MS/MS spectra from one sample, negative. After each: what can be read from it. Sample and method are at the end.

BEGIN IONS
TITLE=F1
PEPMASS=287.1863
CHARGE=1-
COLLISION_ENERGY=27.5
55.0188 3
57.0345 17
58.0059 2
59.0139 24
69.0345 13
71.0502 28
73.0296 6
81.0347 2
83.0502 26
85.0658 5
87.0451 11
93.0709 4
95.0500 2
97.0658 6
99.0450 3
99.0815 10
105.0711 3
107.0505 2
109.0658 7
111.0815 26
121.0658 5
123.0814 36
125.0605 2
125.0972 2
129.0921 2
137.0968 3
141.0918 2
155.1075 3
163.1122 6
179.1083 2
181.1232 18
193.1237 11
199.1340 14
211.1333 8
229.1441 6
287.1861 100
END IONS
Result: C15H27O5-; most likely C15H28O5 as [M-H]-. No structure assigned.
Peaks: m/z 287.1861 C15H27O5- (precursor) | m/z 229.1441 C12H21O4- (loss of C3H6O) | m/z 211.1333 C12H19O3- (loss of C3H8O2) | m/z 199.1340 C11H19O3- (loss of C4H8O2) | m/z 193.1237 C12H17O2- (loss of C3H10O3) | m/z 181.1232 C11H17O2- (loss of C4H10O3) | m/z 155.1075 C9H15O2- (loss of C6H12O3) | m/z 141.0918 C8H13O2- (loss of C7H14O3) | m/z 137.0968 C9H13O- (loss of C6H14O4) | m/z 129.0921 C7H13O2- (loss of C8H14O3) | m/z 125.0972 C8H13O- (loss of C7H14O4) | m/z 125.0605 C7H9O2- (loss of C8H18O3) | m/z 123.0814 C8H11O- (loss of C7H16O4) | m/z 121.0658 C8H9O- (loss of C7H18O4) | m/z 111.0815 C7H11O- (loss of C8H16O4) | m/z 109.0658 C7H9O- (loss of C8H18O4) | m/z 107.0505 C7H7O- (loss of C8H20O4) | m/z 105.0711 C8H9- (loss of C7H18O5) | m/z 99.0815 C6H11O- (loss of C9H16O4) | m/z 99.0450 C5H7O2- (loss of C10H20O3) | m/z 97.0658 C6H9O- (loss of C9H18O4) | m/z 95.0500 C6H7O- (loss of C9H20O4) | m/z 93.0709 C7H9- (loss of C8H18O5) | m/z 87.0451 C4H7O2- | m/z 85.0658 C5H9O- | m/z 83.0502 C5H7O- | m/z 81.0347 C5H5O- | m/z 73.0296 C3H5O2- | m/z 71.0502 C4H7O- | m/z 69.0345 C4H5O- | m/z 59.0139 C2H3O2- | m/z 57.0345 C3H5O- | m/z 55.0188 C3H3O-

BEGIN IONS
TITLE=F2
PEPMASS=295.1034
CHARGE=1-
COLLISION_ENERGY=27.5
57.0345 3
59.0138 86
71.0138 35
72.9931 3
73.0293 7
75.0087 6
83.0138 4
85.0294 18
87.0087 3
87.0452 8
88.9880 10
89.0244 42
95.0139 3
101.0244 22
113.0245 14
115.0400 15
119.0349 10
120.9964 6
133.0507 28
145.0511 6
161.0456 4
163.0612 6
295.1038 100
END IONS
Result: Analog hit: Trehalose | OCC1OC(OC2OC(CO)C(O)C(O)C2O)C(O)C(O)C1O | [M-H]- | delta -46.0055 | -CH2O2. So [M-H]- of C11H20O9. The link is tentative. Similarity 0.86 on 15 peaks.
Peaks: m/z 295.1038 C11H19O9- (precursor) | m/z 161.0456 C6H9O5- (loss of C5H10O4) | m/z 133.0507 C5H9O4- (loss of C6H10O5) | m/z 119.0349 C4H7O4- (loss of C7H12O5) | m/z 115.0400 C5H7O3- (loss of C6H12O6) | m/z 113.0245 C5H5O3- (loss of C6H14O6) | m/z 101.0244 C4H5O3- (loss of C7H14O6) | m/z 95.0139 C5H3O2- | m/z 89.0244 C3H5O3- | m/z 87.0087 C3H3O3- | m/z 85.0294 C4H5O2- | m/z 83.0138 C4H3O2- | m/z 73.0293 C3H5O2- | m/z 72.9931 C2HO3- | m/z 71.0138 C3H3O2- | m/z 59.0138 C2H3O2- | m/z 57.0345 C3H5O-

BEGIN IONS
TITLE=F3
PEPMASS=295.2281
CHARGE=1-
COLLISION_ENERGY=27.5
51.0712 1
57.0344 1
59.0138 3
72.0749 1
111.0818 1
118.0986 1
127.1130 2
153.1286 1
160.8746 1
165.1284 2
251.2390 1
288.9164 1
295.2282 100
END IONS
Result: Ion formula C18H31O3-; adduct and structure open.
Peaks: m/z 295.2282 C18H31O3- (precursor) | m/z 251.2390 C17H31O- (loss of CO2) | m/z 165.1284 C11H17O- (loss of C7H14O2) | m/z 153.1286 C10H17O- (loss of C8H14O2) | m/z 127.1130 C8H15O- (loss of C10H16O2) | m/z 111.0818 C7H11O- (loss of C11H20O2) | m/z 59.0138 C2H3O2- | m/z 57.0344 C3H5O-

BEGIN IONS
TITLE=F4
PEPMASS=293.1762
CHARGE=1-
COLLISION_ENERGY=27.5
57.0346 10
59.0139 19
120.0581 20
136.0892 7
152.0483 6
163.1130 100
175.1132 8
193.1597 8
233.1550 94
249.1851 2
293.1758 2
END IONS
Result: Ion formula C17H25O4-; adduct and structure open. Class: Prenol lipids.
Peaks: m/z 293.1758 C17H25O4- (precursor) | m/z 233.1550 C15H21O2- (loss of C2H4O2) | m/z 193.1597 C13H21O- (loss of C4H4O3) | m/z 175.1132 C12H15O- (loss of C5H10O3) | m/z 163.1130 C11H15O- (loss of C6H10O3) | m/z 120.0581 C8H8O-• | m/z 59.0139 C2H3O2- | m/z 57.0346 C3H5O-

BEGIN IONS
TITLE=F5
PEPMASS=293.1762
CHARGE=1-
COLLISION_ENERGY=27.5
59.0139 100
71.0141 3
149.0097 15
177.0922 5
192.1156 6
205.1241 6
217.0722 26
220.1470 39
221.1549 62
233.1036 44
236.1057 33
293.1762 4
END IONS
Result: C17H25O4-; most likely C17H26O4 as [M-H]-. No structure assigned.
Structure candidates for C17H26O4 [M-H]-, most likely first: CC(C)(C)C1=CC(O)(CCC(=O)O)C=C(C(C)(C)C)C1=O: 0.23 | (3,5-ditert-butyl-4-hydroxyphenyl) 3-hydroxypropanoate, CC(C)(C)c1cc(OC(=O)CCO)cc(C(C)(C)C)c1O: 0.04 | CCOC(=O)C1=CC(O)(C(C)(C)C)C(=O)C(C(C)(C)C)=C1: 0.03 | other: 0.70
Peaks: m/z 293.1762 C17H25O4- (precursor) | m/z 236.1057 C13H16O4-• | m/z 221.1549 C14H21O2- (loss of C3H4O2) | m/z 220.1470 C14H20O2-• | m/z 205.1241 C13H17O2- (loss of C4H8O2) | m/z 177.0922 C11H13O2- (loss of C6H12O2) | m/z 59.0139 C2H3O2-

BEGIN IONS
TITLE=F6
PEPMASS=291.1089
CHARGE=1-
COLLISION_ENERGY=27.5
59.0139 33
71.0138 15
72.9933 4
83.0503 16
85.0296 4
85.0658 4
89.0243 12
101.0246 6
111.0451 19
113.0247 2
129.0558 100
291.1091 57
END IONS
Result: C12H19O8-; most likely C12H20O8 as [M-H]-. No structure assigned.
Peaks: m/z 291.1091 C12H19O8- (precursor) | m/z 129.0558 C6H9O3- (loss of C6H10O5) | m/z 111.0451 C6H7O2- (loss of C6H12O6) | m/z 101.0246 C4H5O3- (loss of C8H14O5) | m/z 89.0243 C3H5O3- | m/z 85.0658 C5H9O- | m/z 85.0296 C4H5O2- | m/z 83.0503 C5H7O- | m/z 72.9933 C2HO3- | m/z 71.0138 C3H3O2- | m/z 59.0139 C2H3O2-

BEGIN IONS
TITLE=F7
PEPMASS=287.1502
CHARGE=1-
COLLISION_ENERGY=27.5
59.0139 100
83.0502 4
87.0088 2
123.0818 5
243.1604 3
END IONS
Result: Ion formula probably C14H23O6-.
Peaks: m/z 123.0818 C8H11O- (loss of C6H12O5) | m/z 83.0502 C5H7O- | m/z 59.0139 C2H3O2-

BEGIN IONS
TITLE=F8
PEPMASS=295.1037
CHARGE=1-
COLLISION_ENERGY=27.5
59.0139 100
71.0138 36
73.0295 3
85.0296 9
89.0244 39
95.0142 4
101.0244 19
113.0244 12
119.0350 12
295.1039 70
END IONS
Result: Ion formula C11H19O9-; adduct and structure open.
Peaks: m/z 295.1039 C11H19O9- (precursor) | m/z 119.0350 C4H7O4- (loss of C7H12O5) | m/z 113.0244 C5H5O3- (loss of C6H14O6) | m/z 101.0244 C4H5O3- (loss of C7H14O6) | m/z 89.0244 C3H5O3- | m/z 85.0296 C4H5O2- | m/z 71.0138 C3H3O2- | m/z 59.0139 C2H3O2-

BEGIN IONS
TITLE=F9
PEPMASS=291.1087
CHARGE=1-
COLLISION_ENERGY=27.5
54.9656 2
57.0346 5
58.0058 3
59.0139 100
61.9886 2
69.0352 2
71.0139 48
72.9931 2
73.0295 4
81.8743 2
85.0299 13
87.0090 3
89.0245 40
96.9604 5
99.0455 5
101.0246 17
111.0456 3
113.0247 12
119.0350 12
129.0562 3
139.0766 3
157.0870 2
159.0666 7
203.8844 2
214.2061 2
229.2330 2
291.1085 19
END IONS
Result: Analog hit: 2-methylidene-4-[(2R,3R,4S,5S,6R)-3,4,5-trihydroxy-6-(hydroxymethyl)oxan-2-yl]oxybutanoic acid | C=C(CCOC1OC(CO)C(O)C(O)C1O)C(=O)O | [M-H]- | delta +14.0157 | +CH2. Likely C12H20O8, observed as [M-H]-. Suggests one more CH2 (methylated form or homolog). The link is tentative. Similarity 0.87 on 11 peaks.
Peaks: m/z 291.1085 C12H19O8- (precursor) | m/z 129.0562 C6H9O3- (loss of C6H10O5) | m/z 119.0350 C4H7O4- (loss of C8H12O4) | m/z 113.0247 C5H5O3- (loss of C7H14O5) | m/z 111.0456 C6H7O2- (loss of C6H12O6) | m/z 101.0246 C4H5O3- (loss of C8H14O5) | m/z 99.0455 C5H7O2- (loss of C7H12O6) | m/z 89.0245 C3H5O3- | m/z 87.0090 C3H3O3- | m/z 85.0299 C4H5O2- | m/z 73.0295 C3H5O2- | m/z 72.9931 C2HO3- | m/z 71.0139 C3H3O2- | m/z 69.0352 C4H5O- | m/z 59.0139 C2H3O2- | m/z 57.0346 C3H5O-

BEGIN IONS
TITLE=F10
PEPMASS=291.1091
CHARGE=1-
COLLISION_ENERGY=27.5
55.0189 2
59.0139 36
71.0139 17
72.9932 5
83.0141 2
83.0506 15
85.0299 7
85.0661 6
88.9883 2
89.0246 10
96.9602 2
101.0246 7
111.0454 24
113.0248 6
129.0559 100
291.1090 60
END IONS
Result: C12H19O8-; most likely C12H20O8 as [M-H]-. No structure assigned.
Peaks: m/z 291.1090 C12H19O8- (precursor) | m/z 129.0559 C6H9O3- (loss of C6H10O5) | m/z 113.0248 C5H5O3- (loss of C7H14O5) | m/z 111.0454 C6H7O2- (loss of C6H12O6) | m/z 101.0246 C4H5O3- (loss of C8H14O5) | m/z 89.0246 C3H5O3- | m/z 85.0661 C5H9O- | m/z 85.0299 C4H5O2- | m/z 83.0506 C5H7O- | m/z 72.9932 C2HO3- | m/z 71.0139 C3H3O2- | m/z 59.0139 C2H3O2-

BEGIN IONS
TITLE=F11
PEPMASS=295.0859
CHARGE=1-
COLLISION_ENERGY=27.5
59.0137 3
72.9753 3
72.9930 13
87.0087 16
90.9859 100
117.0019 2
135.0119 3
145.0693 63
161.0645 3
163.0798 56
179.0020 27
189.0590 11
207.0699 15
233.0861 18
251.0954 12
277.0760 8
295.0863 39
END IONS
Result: Ion formula probably C11H19O7S-.
Peaks: m/z 295.0863 C11H19O7S- (precursor) | m/z 277.0760 C11H17O6S- (loss of H2O) | m/z 251.0954 C10H19O5S- (loss of CO2) | m/z 233.0861 C10H17O4S- (loss of CH2O3) | m/z 207.0699 C8H15O4S- (loss of C3H4O3) | m/z 189.0590 C8H13O3S- (loss of C3H6O4) | m/z 179.0020 C5H7O5S- (loss of C6H12O2) | m/z 163.0798 C7H15O2S- (loss of C4H4O5) | m/z 145.0693 C7H13OS- (loss of C4H6O6) | m/z 90.9859 C2H3O2S- | m/z 87.0087 C3H3O3- | m/z 72.9930 C2HO3-

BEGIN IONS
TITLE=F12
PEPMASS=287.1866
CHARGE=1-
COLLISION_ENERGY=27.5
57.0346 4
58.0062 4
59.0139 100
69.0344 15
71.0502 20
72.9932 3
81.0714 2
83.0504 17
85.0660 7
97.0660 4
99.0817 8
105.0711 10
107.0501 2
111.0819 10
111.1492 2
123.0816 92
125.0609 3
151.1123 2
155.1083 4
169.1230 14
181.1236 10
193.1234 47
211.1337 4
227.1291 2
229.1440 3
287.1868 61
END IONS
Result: C15H27O5-; most likely C15H28O5 as [M-H]-. No structure assigned.
Peaks: m/z 287.1868 C15H27O5- (precursor) | m/z 211.1337 C12H19O3- (loss of C3H8O2) | m/z 193.1234 C12H17O2- (loss of C3H10O3) | m/z 181.1236 C11H17O2- (loss of C4H10O3) | m/z 169.1230 C10H17O2- (loss of C5H10O3) | m/z 155.1083 C9H15O2- (loss of C6H12O3) | m/z 123.0816 C8H11O- (loss of C7H16O4) | m/z 111.0819 C7H11O- (loss of C8H16O4) | m/z 105.0711 C8H9- (loss of C7H18O5) | m/z 99.0817 C6H11O- (loss of C9H16O4) | m/z 97.0660 C6H9O- (loss of C9H18O4) | m/z 85.0660 C5H9O- | m/z 83.0504 C5H7O- | m/z 71.0502 C4H7O- | m/z 69.0344 C4H5O- | m/z 59.0139 C2H3O2-

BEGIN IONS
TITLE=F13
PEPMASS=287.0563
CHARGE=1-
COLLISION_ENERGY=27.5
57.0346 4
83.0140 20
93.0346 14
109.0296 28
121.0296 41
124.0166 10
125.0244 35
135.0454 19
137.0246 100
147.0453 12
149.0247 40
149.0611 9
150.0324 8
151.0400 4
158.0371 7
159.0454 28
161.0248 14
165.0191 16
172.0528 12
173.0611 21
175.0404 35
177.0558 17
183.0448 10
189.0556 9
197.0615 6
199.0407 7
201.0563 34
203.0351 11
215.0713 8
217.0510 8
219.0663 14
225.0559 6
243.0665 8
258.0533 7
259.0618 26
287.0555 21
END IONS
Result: C15H11O6-; most likely C15H12O6 as [M-H]-. No structure assigned.
Structure candidates for C15H12O6 [M-H]-, most likely first: 2-(3,4-dihydroxyphenyl)-2H-chromene-3,5,7-triol, OC1=Cc2c(O)cc(O)cc2OC1c1ccc(O)c(O)c1: 0.23 | 2-(3,4-dihydroxyphenyl)-4H-chromene-4,5,7-triol, Oc1cc(O)c2c(c1)OC(c1ccc(O)c(O)c1)=CC2O: 0.08 | Oc1ccc2c(c1)OC1c3c(O)cc(O)cc3OC2C1O: 0.03 | other: 0.66
Peaks: m/z 287.0555 C15H11O6- (precursor) | m/z 259.0618 C14H11O5- (loss of CO) | m/z 243.0665 C14H11O4- (loss of CO2) | m/z 225.0559 C14H9O3- (loss of CH2O3) | m/z 217.0510 C12H9O4- (loss of C3H2O2) | m/z 215.0713 C13H11O3- (loss of C2O3) | m/z 203.0351 C11H7O4- (loss of C4H4O2) | m/z 201.0563 C12H9O3- (loss of C3H2O3) | m/z 199.0407 C12H7O3- (loss of C3H4O3) | m/z 197.0615 C13H9O2- (loss of C2H2O4) | m/z 189.0556 C11H9O3- (loss of C4H2O3) | m/z 183.0448 C12H7O2- (loss of C3H4O4) | m/z 175.0404 C10H7O3- (loss of C5H4O3) | m/z 173.0611 C11H9O2- (loss of C4H2O4) | m/z 172.0528 C11H8O2-• | m/z 165.0191 C8H5O4- (loss of C7H6O2) | m/z 161.0248 C9H5O3- (loss of C6H6O3) | m/z 159.0454 C10H7O2- (loss of C5H4O4) | m/z 149.0247 C8H5O3- (loss of C7H6O3) | m/z 147.0453 C9H7O2- (loss of C6H4O4) | m/z 137.0246 C7H5O3- (loss of C8H6O3) | m/z 135.0454 C8H7O2- (loss of C7H4O4) | m/z 125.0244 C6H5O3- (loss of C9H6O3) | m/z 124.0166 C6H4O3-• | m/z 121.0296 C7H5O2- (loss of C8H6O4) | m/z 109.0296 C6H5O2- (loss of C9H6O4) | m/z 93.0346 C6H5O- (loss of C9H6O5) | m/z 83.0140 C4H3O2-

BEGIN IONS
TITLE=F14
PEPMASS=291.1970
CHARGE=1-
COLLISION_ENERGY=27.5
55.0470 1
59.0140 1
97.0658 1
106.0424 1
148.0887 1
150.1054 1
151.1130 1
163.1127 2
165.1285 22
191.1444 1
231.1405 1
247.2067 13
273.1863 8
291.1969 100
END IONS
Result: C18H27O3-; most likely C18H28O3 as [M-H]-. No structure assigned. Class: Fatty Acyls.
Structure candidates for C18H28O3 [M-H]-, most likely first: 8-[3-oxo-2-[(E)-pent-2-enyl]cyclopenten-1-yl]octanoic acid, CCC=CCC1=C(CCCCCCCC(=O)O)CCC1=O: 0.28 | 10-OPDA, CCC=CCC1C=CC(=O)C1CCCCCCCC(=O)O: 0.12 | CCCCC=CC1CCC(=O)C1CC=CCCCC(=O)O: 0.04 | other: 0.56
Peaks: m/z 291.1969 C18H27O3- (precursor) | m/z 273.1863 C18H25O2- (loss of H2O) | m/z 247.2067 C17H27O- (loss of CO2) | m/z 165.1285 C11H17O- (loss of C7H10O2) | m/z 163.1127 C11H15O- (loss of C7H12O2)

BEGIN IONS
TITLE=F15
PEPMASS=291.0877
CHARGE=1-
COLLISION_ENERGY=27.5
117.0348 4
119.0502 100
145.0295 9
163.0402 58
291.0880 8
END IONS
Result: C15H15O6-; most likely C15H16O6 as [M-H]-. No structure assigned.
Structure candidates for C15H16O6 [M-H]-, most likely first: O=C(C=Cc1ccc(O)cc1)OC1C(O)C=CC(O)C1O (in silico): 0.06 | O=C(C=Cc1ccc(O)cc1)OC1C=CC(O)C(O)C1O (in silico): 0.04 | other: 0.90
Peaks: m/z 291.0880 C15H15O6- (precursor) | m/z 163.0402 C9H7O3- (loss of C6H8O3) | m/z 145.0295 C9H5O2- (loss of C6H10O4) | m/z 119.0502 C8H7O- (loss of C7H8O5)

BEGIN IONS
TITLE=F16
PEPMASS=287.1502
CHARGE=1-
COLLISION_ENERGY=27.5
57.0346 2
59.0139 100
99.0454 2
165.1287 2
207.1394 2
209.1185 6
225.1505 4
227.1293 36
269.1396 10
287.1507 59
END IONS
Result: Ion formula C14H23O6-; adduct and structure open.
Peaks: m/z 287.1507 C14H23O6- (precursor) | m/z 269.1396 C14H21O5- (loss of H2O) | m/z 227.1293 C12H19O4- (loss of C2H4O2) | m/z 209.1185 C12H17O3- (loss of C2H6O3) | m/z 59.0139 C2H3O2-

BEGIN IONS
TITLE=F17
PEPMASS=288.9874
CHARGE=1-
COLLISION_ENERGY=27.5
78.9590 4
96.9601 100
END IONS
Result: C6H9O11S-; most likely C6H10O11S as [M-H]-. No structure assigned.
Structure candidates for C6H10O11S [M-H]-, most likely first: O=C(O)C(O)C(O)C(OS(=O)(=O)O)C(O)C(=O)O (in silico): 0.13 | 3,4,5,6-tetrahydroxy-2-sulfooxyoxane-2-carboxylic acid, O=C(O)C1(OS(=O)(=O)O)OC(O)C(O)C(O)C1O: 0.07 | sulfo 2,3,4,5-tetrahydroxy-6-oxohexaneperoxoate, O=CC(O)C(O)C(O)C(O)C(=O)OOS(=O)(=O)O: 0.05 | O=C(O)C(O)C(O)C(O)C(OS(=O)(=O)O)C(=O)O (in silico): 0.04 | other: 0.71
Peaks: m/z 96.9601 HO4S- (loss of C6H8O7)

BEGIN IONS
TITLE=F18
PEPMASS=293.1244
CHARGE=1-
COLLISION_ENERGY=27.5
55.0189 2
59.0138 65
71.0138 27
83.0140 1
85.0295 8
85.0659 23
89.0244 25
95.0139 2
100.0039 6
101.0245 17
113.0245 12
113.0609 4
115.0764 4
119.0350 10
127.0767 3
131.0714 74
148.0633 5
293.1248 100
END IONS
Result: Ion formula C12H21O8-; adduct and structure open.
Peaks: m/z 293.1248 C12H21O8- (precursor) | m/z 131.0714 C6H11O3- (loss of C6H10O5) | m/z 127.0767 C7H11O2- (loss of C5H10O6) | m/z 119.0350 C4H7O4- (loss of C8H14O4) | m/z 115.0764 C6H11O2- (loss of C6H10O6) | m/z 113.0609 C6H9O2- (loss of C6H12O6) | m/z 113.0245 C5H5O3- (loss of C7H16O5) | m/z 101.0245 C4H5O3- (loss of C8H16O5) | m/z 89.0244 C3H5O3- | m/z 85.0659 C5H9O- | m/z 85.0295 C4H5O2- | m/z 71.0138 C3H3O2- | m/z 59.0138 C2H3O2-

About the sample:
Species named by the depositors: Illicium henryi
Instrument: Q Exactive
Study: Reference metabolome of Illicium henryi, several tissues, redundant spectra removed
